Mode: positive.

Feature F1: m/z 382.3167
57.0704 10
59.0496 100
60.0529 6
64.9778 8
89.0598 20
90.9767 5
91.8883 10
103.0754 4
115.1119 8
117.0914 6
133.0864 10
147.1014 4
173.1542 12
Ion C19H44NO6+, likely [M+NH4]+ of C19H40O6; structure open. Likely class: Organooxygen compounds. Confidence 0.91. RT 4.8 min.
Ranked candidates for C19H40O6 [M+NH4]+: 20% 5,8,11,14-tetramethyl-4,7,10,13,16-pentaoxaicosan-2-ol, CCCCOCC(C)OCC(C)OCC(C)OCC(C)OCC(C)O; 10% CCCCOC(C)COC(C)COC(C)COC(C)COC(C)CO; 6% CC(C)COC(C)COC(C)COC(C)COC(C)COC(C)CO; 64% none of these
Assigned peaks: 57.0704 C4H9+; 59.0496 C3H7O+; 89.0598 C4H9O2+; 103.0754 C5H11O2+; 115.1119 C7H15O+; 117.0914 C6H13O2+; 133.0864 C6H13O3+; 147.1014 C7H15O3+; 173.1542 C10H21O2+

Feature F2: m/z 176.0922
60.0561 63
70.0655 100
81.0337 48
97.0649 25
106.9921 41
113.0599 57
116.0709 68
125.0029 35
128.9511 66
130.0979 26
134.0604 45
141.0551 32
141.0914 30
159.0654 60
The ion is C7H14NO4+. Confidence 0.97. RT 0.7 min.
Assigned peaks: 81.0337 C5H5O+ loss of C2H9NO3; 97.0649 C6H9O+ loss of CH5NO3; 113.0599 C6H9O2+ loss of CH5NO2; 141.0551 C7H9O3+ loss of H2O + NH3; 159.0654 C7H11O4+ loss of NH3

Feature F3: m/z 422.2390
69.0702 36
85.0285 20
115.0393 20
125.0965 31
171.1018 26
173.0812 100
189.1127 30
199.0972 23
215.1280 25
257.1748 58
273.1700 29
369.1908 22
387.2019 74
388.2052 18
Ion C19H36NO9+, likely [M+NH4]+ of C19H32O9; structure open. Confidence 0.91. RT 3.9 min.
Assigned peaks: 69.0702 C5H9+; 85.0285 C4H5O2+; 115.0393 C5H7O3+; 125.0965 C8H13O+; 171.1018 C9H15O3+; 173.0812 C8H13O4+; 189.1127 C9H17O4+; 199.0972 C10H15O4+; 215.1280 C11H19O4+; 257.1748 C14H25O4+ loss of C5H11NO5; 273.1700 C14H25O5+ loss of C5H11NO4; 369.1908 C19H29O7+ loss of 2 H2O + NH3; 387.2019 C19H31O8+ loss of H2O + NH3

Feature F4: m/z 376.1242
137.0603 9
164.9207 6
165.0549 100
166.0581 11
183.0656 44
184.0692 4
Ion C15H22NO10+, likely [M+NH4]+ of C15H18O10; structure open. Likely class: Organooxygen compounds. Confidence 0.99. RT 0.7 min.
Ranked candidates for C15H18O10 [M+NH4]+: 8% O=C(O)CCc1cc(O)cc(OC2OC(C(=O)O)C(O)C(O)C2O)c1; 3% O=C(CCc1cc(O)cc(O)c1)OC1OC(C(=O)O)C(O)C(O)C1O (in silico); 89% none of these
Assigned peaks: 137.0603 C8H9O2+; 165.0549 C9H9O3+; 183.0656 C9H11O4+ loss of C6H11NO6

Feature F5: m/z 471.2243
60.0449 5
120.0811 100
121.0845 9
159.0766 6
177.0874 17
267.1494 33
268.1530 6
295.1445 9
Ion C24H31N4O6+, likely [M+H]+ of C24H30N4O6; structure open. Confidence 1.00. RT 2.6 min.
Ranked candidates for C24H30N4O6 [M+H]+: 21% CC(NC(=O)C(CO)NC(=O)C(Cc1ccccc1)NC(=O)C(N)Cc1ccccc1)C(=O)O (in silico); 79% none of these
Assigned peaks: 60.0449 C2H6NO+; 120.0811 C8H10N+; 159.0766 C6H11N2O3+; 177.0874 C6H13N2O4+; 267.1494 C17H19N2O+; 295.1445 C18H19N2O2+ loss of C6H12N2O4

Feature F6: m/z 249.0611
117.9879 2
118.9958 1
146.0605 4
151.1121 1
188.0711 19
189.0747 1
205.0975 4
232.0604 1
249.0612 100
Not annotated. RT 1.0 min.

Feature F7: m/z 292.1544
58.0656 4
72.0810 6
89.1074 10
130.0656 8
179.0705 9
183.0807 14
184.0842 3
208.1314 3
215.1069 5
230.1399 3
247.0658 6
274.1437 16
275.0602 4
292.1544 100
The ion is C16H22NO4+. Confidence 0.95. RT 1.1 min.
Assigned peaks: 58.0656 C3H8N+; 72.0810 C4H10N+; 130.0656 C9H8N+ loss of C7H14O4; 179.0705 C10H11O3+ loss of C6H11NO; 183.0807 C13H11O+ loss of C3H11NO3; 215.1069 C14H15O2+ loss of C2H7NO2; 274.1437 C16H20NO3+ loss of H2O; 292.1544 C16H22NO4+ (precursor)

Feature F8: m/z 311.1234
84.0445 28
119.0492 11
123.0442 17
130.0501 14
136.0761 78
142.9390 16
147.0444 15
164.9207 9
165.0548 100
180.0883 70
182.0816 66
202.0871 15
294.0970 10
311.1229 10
Glutamyltyrosine, NC(CCC(=O)NC(Cc1ccc(O)cc1)C(=O)O)C(=O)O; C14H18N2O6, [M+H]+. No standard was run. Confidence 0.92. RT 0.6 min.
Ranked candidates for C14H18N2O6 [M+H]+: 92% Glutamyltyrosine, NC(CCC(=O)NC(Cc1ccc(O)cc1)C(=O)O)C(=O)O; 8% none of these
Assigned peaks: 84.0445 C4H6NO+; 119.0492 C8H7O+ loss of C6H12N2O5; 123.0442 C7H7O2+ loss of C7H12N2O4; 130.0501 C5H8NO3+ (*C(=O)CCC(N)C(=O)O); 136.0761 C8H10NO+ tyrosine immonium; 147.0444 C9H7O2+ loss of C5H12N2O4; 165.0548 C9H9O3+ (*C(Cc1ccc(O)cc1)C(=O)O); 182.0816 C9H12NO3+ (*NC(Cc1ccc(O)cc1)C(=O)O); 202.0871 C12H12NO2+ loss of C2H7NO4; 294.0970 C14H16NO6+ loss of NH3; 311.1229 C14H19N2O6+ (precursor)

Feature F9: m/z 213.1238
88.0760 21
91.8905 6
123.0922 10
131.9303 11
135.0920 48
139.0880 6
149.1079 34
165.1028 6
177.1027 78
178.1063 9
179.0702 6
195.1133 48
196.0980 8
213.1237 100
Ion C10H17N2O3+, likely [M+H]+ of C10H16N2O3; structure open. Confidence 0.95. RT 0.9 min.
Ranked candidates for C10H16N2O3 [M+H]+: 8% Cc1cnc(C)c(CC(O)C(O)CO)n1 (in silico); 7% 4-(5,6-dimethylpyrazin-2-yl)butane-1,2,3-triol, Cc1ncc(CC(O)C(O)CO)nc1C; 4% Cc1cnc(CC(O)C(O)CO)c(C)n1 (in silico); 81% none of these
Assigned peaks: 88.0760 C4H10NO+ loss of C6H7NO2; 123.0922 C7H11N2+ loss of C3H6O3; 135.0920 C8H11N2+ loss of C2H6O3; 149.1079 C9H13N2+ loss of CH2O2 + H2O; 165.1028 C9H13N2O+ loss of CH4O2; 177.1027 C10H13N2O+ loss of 2 H2O; 195.1133 C10H15N2O2+ loss of H2O; 196.0980 C10H14NO3+ loss of NH3; 213.1237 C10H17N2O3+ (precursor)

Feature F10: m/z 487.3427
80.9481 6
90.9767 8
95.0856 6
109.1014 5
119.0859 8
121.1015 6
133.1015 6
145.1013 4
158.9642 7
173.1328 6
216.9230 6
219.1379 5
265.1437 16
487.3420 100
Ion C30H47O5+, likely [M+H]+ of C30H46O5; structure open. Likely class: Prenol lipids. Confidence 0.97. RT 4.5 min.
Ranked candidates for C30H46O5 [M+H]+: 5% CC1(C(=O)O)CCC2(C)CCC3(C)C(=CC(=O)C4C5(C)CC(O)C(O)C(C)(C)C5CCC43C)C2C1; 5% 24-Hydroxyglycyrrhetic acid, CC1(C(=O)O)CCC2(C)CCC3(C)C(=CC(=O)C4C5(C)CCC(O)C(C)(CO)C5CCC43C)C2C1; 4% CC1(C)CCC2(C(=O)O)C(O)CC3(C)C(C(=O)C=C4C5(C)CCC(O)C(C)(C)C5CCC43C)C2C1; 86% none of these
Assigned peaks: 95.0856 C7H11+; 109.1014 C8H13+; 119.0859 C9H11+; 121.1015 C9H13+; 133.1015 C10H13+; 145.1013 C11H13+; 173.1328 C13H17+; 219.1379 C14H19O2+; 265.1437 C15H21O4+; 487.3420 C30H47O5+ (precursor)

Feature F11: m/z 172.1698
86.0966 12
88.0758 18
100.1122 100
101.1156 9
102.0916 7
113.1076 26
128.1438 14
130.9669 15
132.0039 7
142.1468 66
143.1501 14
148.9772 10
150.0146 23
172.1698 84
Ion C10H22NO+, likely [M+H]+ of C10H21NO; structure open. Confidence 0.92. RT 4.4 min.
Ranked candidates for C10H21NO [M+H]+: 8% N,N-Dimethyloctanamide, CCCCCCCC(=O)N(C)C; 5% N-pentylpentanamide, CCCCCNC(=O)CCCC; 5% Decanamide, CCCCCCCCCC(N)=O; 82% none of these
Assigned peaks: 86.0966 C5H12N+ loss of C5H10O; 88.0758 C4H10NO+ loss of C6H12; 100.1122 C6H14N+ loss of C4H8O; 102.0916 C5H12NO+ loss of C5H10; 128.1438 C8H18N+ loss of C2H4O; 172.1698 C10H22NO+ (precursor)

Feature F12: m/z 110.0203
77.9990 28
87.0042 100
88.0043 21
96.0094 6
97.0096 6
Unassigned. RT 5.6 min.

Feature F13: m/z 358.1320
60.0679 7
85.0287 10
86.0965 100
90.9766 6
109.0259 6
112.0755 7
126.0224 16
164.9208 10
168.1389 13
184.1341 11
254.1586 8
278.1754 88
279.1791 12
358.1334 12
Ion C16H24NO6S+, likely [M+H]+ of C16H23NO6S; structure open. Confidence 0.94. RT 3.4 min.
Ranked candidates for C16H23NO6S [M+H]+: 50% Desmethyltetrahydropiperine sulfate, O=C(CCCCc1ccc(O)c(OS(=O)(=O)O)c1)N1CCCCC1; 3% O=C(CCCCc1ccc(OS(=O)(=O)O)c(O)c1)N1CCCCC1 (in silico); 47% none of these
Assigned peaks: 85.0287 C4H5O2+; 86.0965 C5H12N+; 112.0755 C6H10NO+; 126.0224 C2H8NO3S+; 168.1389 C10H18NO+ loss of C6H6O5S; 184.1341 C10H18NO2+ loss of C6H6O4S; 278.1754 C16H24NO3+ loss of SO3; 358.1334 C16H24NO6S+ (precursor)

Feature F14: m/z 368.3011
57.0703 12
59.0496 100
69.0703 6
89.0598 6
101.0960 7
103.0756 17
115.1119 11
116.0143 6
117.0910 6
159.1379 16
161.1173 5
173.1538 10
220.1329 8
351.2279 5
Ion C18H42NO6+, likely [M+NH4]+ of C18H38O6; structure open. Confidence 0.93. RT 4.4 min.
Assigned peaks: 57.0703 C4H9+; 59.0496 C3H7O+; 69.0703 C5H9+; 89.0598 C4H9O2+; 101.0960 C6H13O+; 103.0756 C5H11O2+; 115.1119 C7H15O+; 117.0910 C6H13O2+; 159.1379 C9H19O2+; 161.1173 C8H17O3+; 173.1538 C10H21O2+ loss of C8H21NO4

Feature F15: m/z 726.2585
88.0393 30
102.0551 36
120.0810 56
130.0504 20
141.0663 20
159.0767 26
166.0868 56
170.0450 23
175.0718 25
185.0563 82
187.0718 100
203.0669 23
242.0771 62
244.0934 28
Ion C29H40N7O15+, likely [M+H]+ of C29H39N7O15; structure open. Confidence 0.95. RT 2.1 min.
Assigned peaks: 88.0393 C3H6NO2+; 102.0551 C4H8NO2+; 120.0810 C8H10N+; 130.0504 C5H8NO3+; 141.0663 C6H9N2O2+; 159.0767 C6H11N2O3+; 166.0868 C9H12NO2+; 170.0450 C7H8NO4+; 175.0718 C6H11N2O4+; 185.0563 C7H9N2O4+; 187.0718 C7H11N2O4+; 203.0669 C7H11N2O5+; 242.0771 C9H12N3O5+; 244.0934 C9H14N3O5+

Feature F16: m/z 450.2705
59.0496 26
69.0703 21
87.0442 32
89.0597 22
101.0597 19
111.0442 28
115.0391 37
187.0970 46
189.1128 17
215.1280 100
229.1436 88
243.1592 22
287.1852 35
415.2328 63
Ion C21H40NO9+, likely [M+NH4]+ of C21H36O9; structure open. Confidence 0.95. RT 4.2 min.
Assigned peaks: 59.0496 C3H7O+; 69.0703 C5H9+; 87.0442 C4H7O2+; 89.0597 C4H9O2+; 101.0597 C5H9O2+; 111.0442 C6H7O2+; 115.0391 C5H7O3+; 187.0970 C9H15O4+; 189.1128 C9H17O4+; 215.1280 C11H19O4+; 229.1436 C12H21O4+; 243.1592 C13H23O4+; 287.1852 C15H27O5+ loss of C6H13NO4; 415.2328 C21H35O8+ loss of H2O + NH3

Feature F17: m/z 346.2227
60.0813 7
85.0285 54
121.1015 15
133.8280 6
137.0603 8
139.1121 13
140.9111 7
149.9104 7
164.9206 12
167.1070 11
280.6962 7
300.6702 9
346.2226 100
CAR 10:1;O2, C17H31NO6, [M+H]+; acylcarnitine by its class-specific fragments. RT 0.7 min.
Assigned peaks: 60.0813 C3H10N+; 85.0285 C4H5O2+; 121.1015 C9H13+; 137.0603 C8H9O2+; 139.1121 C9H15O+; 167.1070 C10H15O2+ loss of C7H17NO4; 346.2226 C17H32NO6+ (precursor)

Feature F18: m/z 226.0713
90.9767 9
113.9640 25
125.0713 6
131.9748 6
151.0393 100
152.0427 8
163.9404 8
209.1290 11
The ion is C10H12NO5+. Confidence 0.99. RT 1.3 min.
Assigned peaks: 151.0393 C8H7O3+ loss of C2H5NO2

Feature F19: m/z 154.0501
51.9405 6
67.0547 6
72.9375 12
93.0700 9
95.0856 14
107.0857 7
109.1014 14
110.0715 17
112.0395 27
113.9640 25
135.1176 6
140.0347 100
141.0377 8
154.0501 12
Ion C7H8NO3+, likely [M+H]+ of C7H7NO3; structure open. Confidence 0.96. RT 1.7 min.
Assigned peaks: 67.0547 C5H7+ loss of C2HNO3; 112.0395 C5H6NO2+ loss of C2H2O; 140.0347 C6H6NO3+ loss of CH2; 154.0501 C7H8NO3+ (precursor)

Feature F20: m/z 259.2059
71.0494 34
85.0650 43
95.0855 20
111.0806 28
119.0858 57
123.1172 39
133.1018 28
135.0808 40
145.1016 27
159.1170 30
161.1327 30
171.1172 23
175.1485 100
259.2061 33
The ion is C18H27O+. Likely class: Prenol lipids. Confidence 1.00. RT 6.4 min.
Assigned peaks: 71.0494 C4H7O+ loss of C14H20; 85.0650 C5H9O+ loss of C13H18; 95.0855 C7H11+ loss of C11H16O; 111.0806 C7H11O+ loss of C11H16; 119.0858 C9H11+ loss of C9H16O; 123.1172 C9H15+ loss of C9H12O; 133.1018 C10H13+ loss of C8H14O; 135.0808 C9H11O+ loss of C9H16; 145.1016 C11H13+ loss of C7H14O; 159.1170 C12H15+ loss of C6H12O; 161.1327 C12H17+ loss of C6H10O; 171.1172 C13H15+ loss of C5H12O; 175.1485 C13H19+ loss of C5H8O; 259.2061 C18H27O+ (precursor)

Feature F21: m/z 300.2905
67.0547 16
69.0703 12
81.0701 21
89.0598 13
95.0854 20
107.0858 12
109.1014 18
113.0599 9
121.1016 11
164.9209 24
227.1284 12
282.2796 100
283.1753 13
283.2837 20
The ion is C18H38NO2+. Confidence 0.98. RT 5.0 min.
Assigned peaks: 67.0547 C5H7+; 69.0703 C5H9+; 81.0701 C6H9+; 95.0854 C7H11+; 107.0858 C8H11+ loss of C10H27NO2; 109.1014 C8H13+ loss of C10H25NO2; 113.0599 C6H9O2+ loss of C12H29N; 121.1016 C9H13+ loss of C9H25NO2; 282.2796 C18H36NO+ loss of H2O

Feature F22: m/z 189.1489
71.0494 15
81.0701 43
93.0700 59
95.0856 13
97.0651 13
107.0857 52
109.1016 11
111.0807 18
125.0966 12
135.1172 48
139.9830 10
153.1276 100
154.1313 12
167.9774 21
The ion is C10H21O3+. Confidence 1.00. RT 2.6 min.
Assigned peaks: 71.0494 C4H7O+ loss of C6H14O2; 81.0701 C6H9+ loss of C4H12O3; 93.0700 C7H9+ loss of C3H12O3; 95.0856 C7H11+ loss of C3H10O3; 97.0651 C6H9O+ loss of C4H12O2; 107.0857 C8H11+ loss of C2H10O3; 109.1016 C8H13+ loss of C2H8O3; 111.0807 C7H11O+ loss of C3H10O2; 125.0966 C8H13O+ loss of C2H8O2; 135.1172 C10H15+ loss of 3 H2O; 153.1276 C10H17O+ loss of 2 H2O

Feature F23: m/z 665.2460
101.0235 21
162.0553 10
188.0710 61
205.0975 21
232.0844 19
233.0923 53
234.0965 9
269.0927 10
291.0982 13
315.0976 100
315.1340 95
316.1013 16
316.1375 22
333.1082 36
Unassigned. RT 3.8 min.

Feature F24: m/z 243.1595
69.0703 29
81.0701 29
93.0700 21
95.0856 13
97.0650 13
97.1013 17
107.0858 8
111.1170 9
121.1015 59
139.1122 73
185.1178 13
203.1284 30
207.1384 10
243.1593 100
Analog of 10-Methoxy-10-oxodecanoic acid (COC(=O)CCCCCCCCC(=O)O); mass difference +26.0157, +C2H2. Ion C13H23O4+, neutral C13H22O4. Probably C2H2 more (two carbons and a double bond); the site is not known. Treat the relationship as a lead only. RT 3.6 min.
Assigned peaks: 69.0703 C5H9+ loss of C8H14O4; 81.0701 C6H9+ loss of C7H14O4; 93.0700 C7H9+ loss of C6H14O4; 95.0856 C7H11+ loss of C6H12O4; 97.0650 C6H9O+ loss of C7H14O3; 97.1013 C7H13+ loss of C6H10O4; 107.0858 C8H11+ loss of C5H12O4; 111.1170 C8H15+ loss of C5H8O4; 121.1015 C9H13+ loss of C4H10O4; 139.1122 C9H15O+ loss of C4H8O3; 185.1178 C10H17O3+ loss of C3H6O; 203.1284 C10H19O4+ loss of C3H4; 243.1593 C13H23O4+ (precursor)

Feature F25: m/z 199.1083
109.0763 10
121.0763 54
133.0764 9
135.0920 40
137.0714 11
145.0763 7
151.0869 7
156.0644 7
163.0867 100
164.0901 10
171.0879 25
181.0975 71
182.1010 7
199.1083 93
Ion C9H15N2O3+, likely [M+H]+ of C9H14N2O3; structure open. Confidence 0.85. RT 0.5 min.
Ranked candidates for C9H14N2O3 [M+H]+: 24% 2-Methyl-3-(2',3',4'-trihydroxybutyl)pyrazine, Cc1nccnc1CC(O)C(O)CO; 17% 4-(6-methylpyrazin-2-yl)butane-1,2,3-triol, Cc1cncc(CC(O)C(O)CO)n1; 59% none of these
Assigned peaks: 109.0763 C6H9N2+ loss of C3H6O3; 121.0763 C7H9N2+ loss of C2H6O3; 133.0764 C8H9N2+ loss of CH6O3; 135.0920 C8H11N2+ loss of CH2O2 + H2O; 137.0714 C7H9N2O+ loss of C2H6O2; 145.0763 C9H9N2+ loss of 3 H2O; 151.0869 C8H11N2O+ loss of CH4O2; 163.0867 C9H11N2O+ loss of 2 H2O; 181.0975 C9H13N2O2+ loss of H2O; 199.1083 C9H15N2O3+ (precursor)

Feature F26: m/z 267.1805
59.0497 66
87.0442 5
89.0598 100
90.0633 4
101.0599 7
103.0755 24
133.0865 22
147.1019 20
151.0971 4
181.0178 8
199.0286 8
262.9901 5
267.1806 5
Level 3: related to the [M+H]+ ion of 2,5,8,11,14-Pentaoxahexadecan-16-ol, COCCOCCOCCOCCOCCO, with +CH2 (+14.0157 Da). Ion C12H27O6+, neutral C12H26O6. The formula is firmer than the structure. RT 2.3 min.
Assigned peaks: 59.0497 C3H7O+; 87.0442 C4H7O2+ loss of C8H20O4; 89.0598 C4H9O2+ loss of C8H18O4; 101.0599 C5H9O2+ loss of C7H18O4; 103.0755 C5H11O2+ loss of C7H16O4; 133.0865 C6H13O3+ loss of C6H14O3; 147.1019 C7H15O3+ loss of C5H12O3; 267.1806 C12H27O6+ (precursor)

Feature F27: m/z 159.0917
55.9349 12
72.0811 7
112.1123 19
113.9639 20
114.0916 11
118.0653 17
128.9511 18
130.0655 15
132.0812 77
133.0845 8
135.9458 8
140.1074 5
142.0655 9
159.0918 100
The ion is C10H11N2+. Confidence 0.96. RT 1.1 min.
Assigned peaks: 118.0653 C8H8N+ loss of C2H3N; 130.0655 C9H8N+ loss of CH3N; 132.0812 C9H10N+ loss of HCN; 142.0655 C10H8N+ loss of NH3; 159.0918 C10H11N2+ (precursor)

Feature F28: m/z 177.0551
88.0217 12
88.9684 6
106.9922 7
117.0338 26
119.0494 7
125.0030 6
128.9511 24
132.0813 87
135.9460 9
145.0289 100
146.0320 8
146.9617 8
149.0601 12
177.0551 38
Ion C10H9O3+, likely [M+H]+ of C10H8O3; structure open. Confidence 0.92. RT 2.5 min.
Assigned peaks: 117.0338 C8H5O+ loss of C2H4O2; 119.0494 C8H7O+ loss of C2H2O2; 145.0289 C9H5O2+ loss of CH4O; 149.0601 C9H9O2+ loss of CO; 177.0551 C10H9O3+ (precursor)

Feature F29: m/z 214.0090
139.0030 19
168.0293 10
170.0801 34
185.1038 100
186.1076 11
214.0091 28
Unassigned. RT 0.6 min.

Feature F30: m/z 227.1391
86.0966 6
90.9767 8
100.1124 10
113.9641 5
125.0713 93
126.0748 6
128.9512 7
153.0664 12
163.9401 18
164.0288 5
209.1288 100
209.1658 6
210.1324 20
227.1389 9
Ion C11H19N2O3+, likely [M+H]+ of C11H18N2O3; structure open. Confidence 0.96. RT 1.3 min.
Assigned peaks: 86.0966 C5H12N+ loss of C6H7NO3; 100.1124 C6H14N+ loss of C5H5NO3; 125.0713 C6H9N2O+ loss of C5H10O2; 153.0664 C7H9N2O2+ loss of C4H10O; 209.1288 C11H17N2O2+ loss of H2O; 227.1389 C11H19N2O3+ (precursor)

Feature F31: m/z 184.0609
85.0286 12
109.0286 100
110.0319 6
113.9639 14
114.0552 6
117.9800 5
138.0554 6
The ion is C8H10NO4+. Likely class: Carboxylic acids and derivatives. Confidence 0.96. RT 1.5 min.
Assigned peaks: 85.0286 C4H5O2+ loss of C4H5NO2; 109.0286 C6H5O2+ loss of C2H5NO2; 114.0552 C5H8NO2+ loss of C3H2O2; 138.0554 C7H8NO2+ loss of CH2O2

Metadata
Organism: Homo sapiens
Acquired on: Q Exactive
Study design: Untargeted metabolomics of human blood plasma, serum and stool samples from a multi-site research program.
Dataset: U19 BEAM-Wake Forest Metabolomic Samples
Tags: Serum, Plasma, Fecal
Accession: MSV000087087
